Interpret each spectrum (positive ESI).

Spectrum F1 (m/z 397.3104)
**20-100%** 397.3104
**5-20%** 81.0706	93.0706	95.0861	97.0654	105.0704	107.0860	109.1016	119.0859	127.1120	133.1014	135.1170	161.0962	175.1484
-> Ion formula C27H41O2+; adduct and structure open. (p = 1.00). CE 27.5.
Fragment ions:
- 397.3104 C27H41O2+ precursor
- 175.1484 C13H19+
- 161.0962 C11H13O+
- 135.1170 C10H15+
- 133.1014 C10H13+
- 127.1120 C8H15O+
- 119.0859 C9H11+
- 109.1016 C8H13+
- 107.0860 C8H11+
- 105.0704 C8H9+
- 97.0654 C6H9O+
- 95.0861 C7H11+
- 93.0706 C7H9+
- 81.0706 C6H9+

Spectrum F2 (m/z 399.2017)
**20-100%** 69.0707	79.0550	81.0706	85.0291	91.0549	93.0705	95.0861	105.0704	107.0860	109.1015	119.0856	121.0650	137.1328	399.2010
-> Ion formula probably C20H31O8+. (p = 0.90). CE 27.5.
Fragment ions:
- 399.2010 C20H31O8+ precursor
- 137.1328 C10H17+
- 121.0650 C8H9O+
- 119.0856 C9H11+
- 109.1015 C8H13+
- 107.0860 C8H11+
- 105.0704 C8H9+
- 95.0861 C7H11+
- 93.0705 C7H9+
- 91.0549 C7H7+
- 85.0291 C4H5O2+
- 81.0706 C6H9+
- 79.0550 C6H7+
- 69.0707 C5H9+

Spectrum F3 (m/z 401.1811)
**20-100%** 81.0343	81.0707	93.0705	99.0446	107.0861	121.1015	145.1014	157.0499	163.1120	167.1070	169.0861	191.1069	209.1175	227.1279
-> Ion formula C19H29O9+; adduct and structure open. (p = 0.99). CE 27.5.
Fragment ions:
- 227.1279 C12H19O4+ (loss of C7H10O5)
- 209.1175 C12H17O3+ (loss of C7H12O6)
- 191.1069 C12H15O2+
- 169.0861 C9H13O3+
- 167.1070 C10H15O2+
- 163.1120 C11H15O+
- 157.0499 C7H9O4+
- 145.1014 C11H13+
- 121.1015 C9H13+
- 107.0861 C8H11+
- 99.0446 C5H7O2+
- 93.0705 C7H9+
- 81.0707 C6H9+
- 81.0343 C5H5O+

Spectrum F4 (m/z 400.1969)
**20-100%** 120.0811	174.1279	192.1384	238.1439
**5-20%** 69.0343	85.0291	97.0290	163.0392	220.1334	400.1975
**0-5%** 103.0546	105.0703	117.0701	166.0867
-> Likely formula C19H29NO8 ([M+H]+, ion C19H30NO8+). Class: Carboxylic acids and derivatives. (p = 0.99). CE 27.5.
Fragment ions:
- 400.1975 C19H30NO8+ precursor
- 238.1439 C13H20NO3+ (loss of C6H10O5)
- 220.1334 C13H18NO2+ (loss of C6H12O6)
- 192.1384 C12H18NO+
- 174.1279 C12H16N+
- 163.0392 C9H7O3+
- 120.0811 C8H10N+
- 103.0546 C8H7+
- 97.0290 C5H5O2+
- 85.0291 C4H5O2+
- 69.0343 C4H5O+

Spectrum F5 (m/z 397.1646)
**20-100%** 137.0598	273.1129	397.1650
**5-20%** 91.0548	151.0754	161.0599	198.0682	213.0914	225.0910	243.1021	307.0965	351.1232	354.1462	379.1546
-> Ion formula C23H25O6+; adduct and structure open. (p = 0.98). CE 27.5.
Fragment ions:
- 397.1650 C23H25O6+ precursor
- 379.1546 C23H23O5+ (loss of H2O)
- 354.1462 C21H22O5+•
- 351.1232 C21H19O5+ (loss of C2H6O)
- 307.0965 C19H15O4+ (loss of C4H10O2)
- 273.1129 C16H17O4+ (loss of C7H8O2)
- 243.1021 C15H15O3+ (loss of C8H10O3)
- 225.0910 C15H13O2+ (loss of C8H12O4)
- 213.0914 C14H13O2+ (loss of C9H12O4)
- 198.0682 C13H10O2+•
- 161.0599 C10H9O2+
- 151.0754 C9H11O2+
- 137.0598 C8H9O2+
- 91.0548 C7H7+

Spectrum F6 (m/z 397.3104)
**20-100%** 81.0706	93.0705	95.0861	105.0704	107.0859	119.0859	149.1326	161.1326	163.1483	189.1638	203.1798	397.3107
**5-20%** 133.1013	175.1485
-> Ion formula C27H41O2+; adduct and structure open. Class: Steroids and steroid derivatives. (p = 1.00). CE 27.5.
Fragment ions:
- 397.3107 C27H41O2+ precursor
- 203.1798 C15H23+ (loss of C12H18O2)
- 189.1638 C14H21+
- 175.1485 C13H19+
- 163.1483 C12H19+
- 161.1326 C12H17+
- 149.1326 C11H17+
- 133.1013 C10H13+
- 119.0859 C9H11+
- 107.0859 C8H11+
- 105.0704 C8H9+
- 95.0861 C7H11+
- 93.0705 C7H9+
- 81.0706 C6H9+

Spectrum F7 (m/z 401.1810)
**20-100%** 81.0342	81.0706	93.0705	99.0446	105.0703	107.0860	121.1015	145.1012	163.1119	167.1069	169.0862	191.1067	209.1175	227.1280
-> Ion formula C19H29O9+; adduct and structure open. (p = 0.99). CE 27.5.
Fragment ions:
- 227.1280 C12H19O4+ (loss of C7H10O5)
- 209.1175 C12H17O3+ (loss of C7H12O6)
- 191.1067 C12H15O2+
- 169.0862 C9H13O3+
- 167.1069 C10H15O2+
- 163.1119 C11H15O+
- 145.1012 C11H13+
- 121.1015 C9H13+
- 107.0860 C8H11+
- 105.0703 C8H9+
- 99.0446 C5H7O2+
- 93.0705 C7H9+
- 81.0706 C6H9+
- 81.0342 C5H5O+

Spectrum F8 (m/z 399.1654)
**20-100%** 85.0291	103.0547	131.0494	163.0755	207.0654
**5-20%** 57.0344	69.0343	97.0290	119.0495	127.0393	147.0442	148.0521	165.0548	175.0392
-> Ion formula C19H27O9+; adduct and structure open. (p = 1.00). CE 27.5.
Fragment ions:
- 207.0654 C11H11O4+ (loss of C8H16O5)
- 175.0392 C10H7O3+
- 165.0548 C9H9O3+
- 163.0755 C10H11O2+
- 148.0521 C9H8O2+•
- 147.0442 C9H7O2+
- 131.0494 C9H7O+
- 127.0393 C6H7O3+
- 119.0495 C8H7O+
- 103.0547 C8H7+
- 97.0290 C5H5O2+
- 85.0291 C4H5O2+
- 69.0343 C4H5O+
- 57.0344 C3H5O+

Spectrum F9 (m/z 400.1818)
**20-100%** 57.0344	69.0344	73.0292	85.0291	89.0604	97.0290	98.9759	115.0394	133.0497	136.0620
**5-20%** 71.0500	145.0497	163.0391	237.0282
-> Likely formula C15H26O11 ([M+NH4]+, ion C15H30NO11+). (p = 0.98). CE 27.5.
Fragment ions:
- 163.0391 C9H7O3+
- 145.0497 C6H9O4+
- 133.0497 C5H9O4+
- 115.0394 C5H7O3+
- 97.0290 C5H5O2+
- 89.0604 C4H9O2+
- 85.0291 C4H5O2+
- 73.0292 C3H5O2+
- 71.0500 C4H7O+
- 69.0344 C4H5O+
- 57.0344 C3H5O+

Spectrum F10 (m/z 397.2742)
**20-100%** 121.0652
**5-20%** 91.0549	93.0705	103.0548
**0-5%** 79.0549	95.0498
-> Ion formula C26H37O3+; adduct and structure open. (p = 0.99). CE 27.5.
Fragment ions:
- 121.0652 C8H9O+
- 103.0548 C8H7+
- 93.0705 C7H9+
- 91.0549 C7H7+

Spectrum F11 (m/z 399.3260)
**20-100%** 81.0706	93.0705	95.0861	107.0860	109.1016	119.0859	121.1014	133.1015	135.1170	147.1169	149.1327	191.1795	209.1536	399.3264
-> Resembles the [M+H-2H2O]+ spectrum of Obeticholic acid (CCC1C(O)C2C3CCC(C(C)CCC(=O)O)C3(C)CCC2C2(C)CCC(O)CC12, m/z 385.3101); the precursor differs by +CH2. 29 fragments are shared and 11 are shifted. Ion formula C27H43O2+. Probably one more CH2 (methylated form or homolog); the site is not known. CE 27.5.
Fragment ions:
- 399.3264 C27H43O2+ precursor
- 209.1536 C13H21O2+ (loss of C14H22)
- 191.1795 C14H23+
- 149.1327 C11H17+
- 147.1169 C11H15+
- 135.1170 C10H15+
- 133.1015 C10H13+
- 121.1014 C9H13+
- 119.0859 C9H11+
- 109.1016 C8H13+
- 107.0860 C8H11+
- 95.0861 C7H11+
- 93.0705 C7H9+
- 81.0706 C6H9+

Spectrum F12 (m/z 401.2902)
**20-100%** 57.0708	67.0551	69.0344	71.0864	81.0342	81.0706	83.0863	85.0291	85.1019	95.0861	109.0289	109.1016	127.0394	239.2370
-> Ion formula C22H41O6+; adduct and structure open. (p = 1.00). CE 27.5.
Fragment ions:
- 239.2370 C16H31O+ (loss of C6H10O5)
- 127.0394 C6H7O3+
- 109.1016 C8H13+
- 109.0289 C6H5O2+
- 95.0861 C7H11+
- 85.1019 C6H13+
- 85.0291 C4H5O2+
- 83.0863 C6H11+
- 81.0706 C6H9+
- 81.0342 C5H5O+
- 71.0864 C5H11+
- 69.0344 C4H5O+
- 67.0551 C5H7+
- 57.0708 C4H9+

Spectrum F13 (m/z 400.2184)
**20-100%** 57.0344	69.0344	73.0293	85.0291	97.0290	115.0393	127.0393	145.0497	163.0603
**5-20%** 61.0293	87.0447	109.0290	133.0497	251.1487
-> Likely formula C16H30O10 ([M+NH4]+, ion C16H34NO10+). Class: Fatty Acyls. (p = 1.00). CE 27.5.
Fragment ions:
- 251.1487 C11H23O6+ (loss of C5H11NO4)
- 163.0603 C6H11O5+
- 145.0497 C6H9O4+
- 133.0497 C5H9O4+
- 127.0393 C6H7O3+
- 115.0393 C5H7O3+
- 109.0290 C6H5O2+
- 97.0290 C5H5O2+
- 87.0447 C4H7O2+
- 85.0291 C4H5O2+
- 73.0293 C3H5O2+
- 69.0344 C4H5O+
- 61.0293 C2H5O2+
- 57.0344 C3H5O+
Ranked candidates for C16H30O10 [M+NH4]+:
- CC(C)CCOC1OC(COC2OCC(O)C(O)C2O)C(O)C(O)C1O, p=0.10
- CCCCCOC1OC(COC2OCC(O)C(O)C2O)C(O)C(O)C1O (in silico), p=0.08
- not listed, p=0.82

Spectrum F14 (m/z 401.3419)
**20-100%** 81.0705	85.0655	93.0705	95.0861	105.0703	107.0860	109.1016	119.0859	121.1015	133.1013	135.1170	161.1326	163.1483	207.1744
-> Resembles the [M+H]+ spectrum of Allobetulin (CC1(C)CCC23CCC4(C)C(CCC5C6(C)CCC(O)C(C)(C)C6CCC54C)C2C1OC3, m/z 443.3884); the precursor differs by -C3H6. (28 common, 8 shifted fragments) So [M+H]+ of C27H44O2. The formula is firmer than the structure. CE 27.5.
Fragment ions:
- 207.1744 C14H23O+ (loss of C13H22O)
- 163.1483 C12H19+
- 161.1326 C12H17+
- 135.1170 C10H15+
- 133.1013 C10H13+
- 121.1015 C9H13+
- 119.0859 C9H11+
- 109.1016 C8H13+
- 107.0860 C8H11+
- 105.0703 C8H9+
- 95.0861 C7H11+
- 93.0705 C7H9+
- 81.0705 C6H9+

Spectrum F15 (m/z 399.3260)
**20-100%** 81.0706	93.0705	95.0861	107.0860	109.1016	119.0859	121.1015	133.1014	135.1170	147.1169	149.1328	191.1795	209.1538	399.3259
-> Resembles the [M+H-2H2O]+ spectrum of Obeticholic acid (CCC1C(O)C2C3CCC(C(C)CCC(=O)O)C3(C)CCC2C2(C)CCC(O)CC12, m/z 385.3101); the precursor differs by +CH2. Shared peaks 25, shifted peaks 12. That gives C27H43O2+. Most simply one more CH2 (methylated form or homolog), position undetermined. The scaffold is a hypothesis. CE 27.5.
Fragment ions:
- 399.3259 C27H43O2+ precursor
- 209.1538 C13H21O2+ (loss of C14H22)
- 191.1795 C14H23+
- 149.1328 C11H17+
- 147.1169 C11H15+
- 135.1170 C10H15+
- 133.1014 C10H13+
- 121.1015 C9H13+
- 119.0859 C9H11+
- 109.1016 C8H13+
- 107.0860 C8H11+
- 95.0861 C7H11+
- 93.0705 C7H9+
- 81.0706 C6H9+

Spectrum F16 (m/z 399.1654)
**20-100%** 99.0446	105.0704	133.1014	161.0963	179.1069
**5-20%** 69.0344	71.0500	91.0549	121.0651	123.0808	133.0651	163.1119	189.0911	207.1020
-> Likely formula C19H26O9 ([M+H]+, ion C19H27O9+). (p = 0.82). CE 27.5.
Fragment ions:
- 207.1020 C12H15O3+ (loss of C7H12O6)
- 189.0911 C12H13O2+
- 179.1069 C11H15O2+
- 163.1119 C11H15O+
- 161.0963 C11H13O+
- 133.1014 C10H13+
- 133.0651 C9H9O+
- 123.0808 C8H11O+
- 121.0651 C8H9O+
- 105.0704 C8H9+
- 99.0446 C5H7O2+
- 91.0549 C7H7+
- 71.0500 C4H7O+
- 69.0344 C4H5O+

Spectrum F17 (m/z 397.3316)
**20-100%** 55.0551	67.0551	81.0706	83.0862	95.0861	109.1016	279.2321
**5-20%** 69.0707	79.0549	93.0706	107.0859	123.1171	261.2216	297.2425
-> Ion formula C24H45O4+; adduct and structure open. (p = 0.99). CE 27.5.
Fragment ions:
- 297.2425 C18H33O3+ (loss of C6H12O)
- 279.2321 C18H31O2+ (loss of C6H14O2)
- 123.1171 C9H15+
- 109.1016 C8H13+
- 107.0859 C8H11+
- 95.0861 C7H11+
- 93.0706 C7H9+
- 83.0862 C6H11+
- 81.0706 C6H9+
- 79.0549 C6H7+
- 69.0707 C5H9+
- 67.0551 C5H7+
- 55.0551 C4H7+

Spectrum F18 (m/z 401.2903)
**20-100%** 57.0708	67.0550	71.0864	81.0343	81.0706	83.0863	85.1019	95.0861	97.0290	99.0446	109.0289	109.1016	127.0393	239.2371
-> Ion formula C22H41O6+; adduct and structure open. (p = 1.00). CE 27.5.
Fragment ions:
- 239.2371 C16H31O+ (loss of C6H10O5)
- 127.0393 C6H7O3+
- 109.1016 C8H13+
- 109.0289 C6H5O2+
- 99.0446 C5H7O2+
- 97.0290 C5H5O2+
- 95.0861 C7H11+
- 85.1019 C6H13+
- 83.0863 C6H11+
- 81.0706 C6H9+
- 81.0343 C5H5O+
- 71.0864 C5H11+
- 67.0550 C5H7+
- 57.0708 C4H9+

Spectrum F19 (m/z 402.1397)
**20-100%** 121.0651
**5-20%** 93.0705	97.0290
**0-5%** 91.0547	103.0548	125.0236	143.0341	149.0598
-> Ion formula probably C17H24NO10+. (p = 0.74). CE 27.5.
Fragment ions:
- 121.0651 C8H9O+
- 97.0290 C5H5O2+
- 93.0705 C7H9+

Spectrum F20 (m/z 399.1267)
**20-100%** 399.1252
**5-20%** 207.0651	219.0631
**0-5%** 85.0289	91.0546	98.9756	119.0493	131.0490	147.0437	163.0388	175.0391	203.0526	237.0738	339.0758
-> Likely formula C16H24O10 ([M+Na]+, ion C16H24NaO10+). (p = 0.96). CE 27.5.
Fragment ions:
- 399.1252 C16H24NaO10+ precursor
- 237.0738 C10H14NaO5+ (loss of C6H10O5)
- 219.0631 C10H12NaO4+ (loss of C6H12O6)
- 207.0651 C11H11O4+ (loss of C5H13NaO6)
- 203.0526 C6H12NaO6+ (loss of C10H12O4)
- 175.0391 C10H7O3+
- 163.0388 C9H7O3+
- 147.0437 C9H7O2+
- 131.0490 C9H7O+
- 119.0493 C8H7O+
- 91.0546 C7H7+
- 85.0289 C4H5O2+
Ranked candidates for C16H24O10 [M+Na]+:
- CC12CC3(O)OC(O1)C1(CO)C3CC21OC1OC(CO)C(O)C(O)C1O, p=0.16
- 6-O-methylcatalpol, COC1C2C=COC(OC3OC(CO)C(O)C(O)C3O)C2C2(CO)OC12, p=0.15
- CC12OC1(CO)C1C(OC3OC(CO)C(O)C(O)C3O)OC=CC1C2O, p=0.09
- COc1cc(C(CO)C(O)OC2OC(CO)C(O)C(O)C2O)ccc1O, p=0.05
- not listed, p=0.55

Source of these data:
Organism listed for the study: Osmanthus fragrans
Mass spectrometer: Q Exactive
Study: Reference metabolome of Osmanthus fragrans, several tissues, redundant spectra removed
